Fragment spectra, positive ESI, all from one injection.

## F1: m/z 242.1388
# >50%
225.1125 [C12H17O4+]
# 10-50%
207.1017 [C12H15O3+],147.0807 [C10H11O+],119.0858 [C9H11+],189.0912 [C12H13O2+],137.0962 [C9H13O+],161.0963 [C11H13O+],165.0912 [C10H13O2+],226.1157
# <10%
179.1069 [C11H15O2+],126.1279,121.0649 [C8H9O+],123.0806 [C8H11O+],242.1380 [C12H20NO4+ (precursor)]
What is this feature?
Ion formula C12H20NO4+; adduct and structure open. (p = 0.99). It comes off at 2.7 min.

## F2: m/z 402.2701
# >50%
89.0599 [C4H9O2+],133.0861 [C6H13O3+]
# 10-50%
177.1117 [C8H17O4+]
# <10%
140.0687,350.1532,381.1515,95.9632,139.1755
What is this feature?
C17H40NO9+; most likely C17H36O9 as [M+NH4]+. No structure assigned. Class: Organooxygen compounds. (p = 0.97). It comes off at 2.4 min.
Ranked candidates for C17H36O9 [M+NH4]+: COCCOCCOCCOCCOCCOCCOCCOCCO 23%; OCCOCCOCCOCCCOCCOCCOCCOCCO (in silico) 6%; OCCOCCOCCCOCCOCCOCCOCCOCCO (in silico) 3%; something else 68%

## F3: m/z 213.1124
# >50%
137.0600 [C8H9O2+]
# 10-50%
213.1123 [C11H17O4+ (precursor)],155.0705 [C8H11O3+],109.0650 [C7H9O+],81.0701 [C6H9+],173.0810,127.0755 [C7H11O2+],111.0442 [C6H7O2+],177.0912 [C11H13O2+]
# <10%
138.0632,195.1016 [C11H15O3+],93.0700 [C7H9+],149.0962 [C10H13O+],135.0807
Identity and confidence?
Level 3: related to the [M+H]+ ion of Terrein, CC=CC1=CC(=O)C(O)C1O, with +C3H6O (+58.0419 Da). Formula C11H16O4, [M+H]+. The scaffold is a hypothesis. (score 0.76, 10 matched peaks). It comes off at 2.4 min.

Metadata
Species: Mus musculus
MS platform: Q Exactive
Method: C18 positive mode DDA Q Exactive
Material: serum
Data set: Maternal Infant Mouse Antibiotics
Keywords: antibiotics, milk
MassIVE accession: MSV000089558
